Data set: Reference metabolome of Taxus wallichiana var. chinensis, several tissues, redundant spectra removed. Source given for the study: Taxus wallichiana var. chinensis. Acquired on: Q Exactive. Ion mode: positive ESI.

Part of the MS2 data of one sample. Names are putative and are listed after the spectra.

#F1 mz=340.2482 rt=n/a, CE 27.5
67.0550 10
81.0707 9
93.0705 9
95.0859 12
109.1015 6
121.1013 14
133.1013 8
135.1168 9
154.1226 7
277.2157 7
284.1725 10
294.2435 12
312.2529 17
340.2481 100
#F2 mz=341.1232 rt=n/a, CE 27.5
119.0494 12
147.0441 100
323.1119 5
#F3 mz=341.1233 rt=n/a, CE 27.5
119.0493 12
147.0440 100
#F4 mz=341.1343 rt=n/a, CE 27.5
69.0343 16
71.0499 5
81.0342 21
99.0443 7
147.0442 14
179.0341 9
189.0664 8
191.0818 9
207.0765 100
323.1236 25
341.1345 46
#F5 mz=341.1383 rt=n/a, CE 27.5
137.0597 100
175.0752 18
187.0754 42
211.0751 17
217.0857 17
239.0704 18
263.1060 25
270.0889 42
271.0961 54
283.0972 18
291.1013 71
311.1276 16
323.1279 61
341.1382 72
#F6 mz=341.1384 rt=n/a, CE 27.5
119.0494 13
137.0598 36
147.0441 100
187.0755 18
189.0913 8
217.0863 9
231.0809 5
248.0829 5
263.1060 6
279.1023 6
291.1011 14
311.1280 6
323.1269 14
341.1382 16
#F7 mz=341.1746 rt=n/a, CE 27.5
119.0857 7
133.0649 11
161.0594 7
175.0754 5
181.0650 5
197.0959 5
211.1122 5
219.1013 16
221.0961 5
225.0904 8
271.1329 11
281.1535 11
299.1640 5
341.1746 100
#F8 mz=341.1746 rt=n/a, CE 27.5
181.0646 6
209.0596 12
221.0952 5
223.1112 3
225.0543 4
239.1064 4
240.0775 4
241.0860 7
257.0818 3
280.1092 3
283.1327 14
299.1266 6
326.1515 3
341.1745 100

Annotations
F1 (340.2482): The ion is C19H34NO4+.
Annotated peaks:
- 67.0550: C5H7+
- 81.0707: C6H9+
- 93.0705: C7H9+
- 95.0859: C7H11+
- 109.1015: C8H13+
- 121.1013: C9H13+
- 133.1013: C10H13+
- 135.1168: C10H15+
- 154.1226: C9H16NO+
- 277.2157: C18H29O2+ (CH5NO2 lost)
- 294.2435: C18H32NO2+ (CH2O2 lost)
- 312.2529: C18H34NO3+ (CO lost)
- 340.2481: C19H34NO4+ (precursor)
F2 (341.1232): Formula C16H20O8 ([M+H]+), rings plus double bonds: 7. No structure assigned.
Annotated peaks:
- 119.0494: C8H7O+
- 147.0441: C9H7O2+
- 323.1119: C16H19O7+ (H2O lost)
F3 (341.1233): The ion is C16H21O8+. Class: Cinnamic acids and derivatives. (p = 0.99).
Annotated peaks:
- 119.0493: C8H7O+
- 147.0440: C9H7O2+
Structure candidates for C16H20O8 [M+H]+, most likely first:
- COC1C(O)C(O)C(O)C(O)C1OC(=O)C=Cc1ccc(O)cc1 0.11
- COC1OC(COC(=O)C=Cc2ccc(O)cc2)C(O)C(O)C1O 0.06
- something else 0.83
F4 (341.1343): Ion C15H21N2O7+, likely [M+H]+ of C15H20N2O7; structure open. (p = 0.95).
Annotated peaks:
- 69.0343: C4H5O+
- 71.0499: C4H7O+
- 81.0342: C5H5O+
- 99.0443: C5H7O2+
- 147.0442: C9H7O2+
- 179.0341: C9H7O4+
- 189.0664: C10H9N2O2+
- 191.0818: C10H11N2O2+
- 207.0765: C10H11N2O3+
- 323.1236: C15H19N2O6+ (H2O lost)
- 341.1345: C15H21N2O7+ (precursor)
F5 (341.1383): The ion is C20H21O5+. Class: Furanoid lignans.
Annotated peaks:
- 137.0597: C8H9O2+
- 175.0752: C11H11O2+
- 187.0754: C12H11O2+
- 211.0751: C14H11O2+
- 217.0857: C13H13O3+
- 239.0704: C15H11O3+
- 263.1060: C18H15O2+ (C2H6O3 lost)
- 270.0889: C16H14O4+•
- 271.0961: C16H15O4+ (C4H6O lost)
- 283.0972: C17H15O4+ (C3H6O lost)
- 291.1013: C19H15O3+ (CH6O2 lost)
- 311.1276: C19H19O4+ (CH2O lost)
- 323.1279: C20H19O4+ (H2O lost)
- 341.1382: C20H21O5+ (precursor)
F6 (341.1384): The ion is C20H21O5+.
Annotated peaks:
- 119.0494: C8H7O+
- 137.0598: C8H9O2+
- 147.0441: C9H7O2+
- 187.0755: C12H11O2+
- 189.0913: C12H13O2+
- 217.0863: C13H13O3+
- 231.0809: C17H11O+
- 263.1060: C18H15O2+ (C2H6O3 lost)
- 279.1023: C18H15O3+ (C2H6O2 lost)
- 291.1011: C19H15O3+ (CH6O2 lost)
- 311.1280: C19H19O4+ (CH2O lost)
- 341.1382: C20H21O5+ (precursor)
F7 (341.1746): The ion is C21H25O4+. (p = 1.00).
Annotated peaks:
- 119.0857: C9H11+
- 133.0649: C9H9O+
- 161.0594: C10H9O2+
- 175.0754: C11H11O2+
- 181.0650: C13H9O+
- 197.0959: C14H13O+
- 211.1122: C15H15O+
- 219.1013: C13H15O3+
- 221.0961: C16H13O+
- 225.0904: C15H13O2+
- 271.1329: C17H19O3+ (C4H6O lost)
- 281.1535: C19H21O2+ (C2H4O2 lost)
- 299.1640: C19H23O3+ (C2H2O lost)
- 341.1746: C21H25O4+ (precursor)
F8 (341.1746): The ion is C21H25O4+. (p = 1.00).
Annotated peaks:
- 181.0646: C13H9O+
- 209.0596: C14H9O2+
- 223.1112: C16H15O+
- 225.0543: C14H9O3+
- 239.1064: C16H15O2+
- 240.0775: C15H12O3+•
- 241.0860: C15H13O3+
- 257.0818: C15H13O4+ (C6H12 lost)
- 280.1092: C18H16O3+•
- 283.1327: C18H19O3+ (C3H6O lost)
- 326.1515: C20H22O4+•
- 341.1745: C21H25O4+ (precursor)
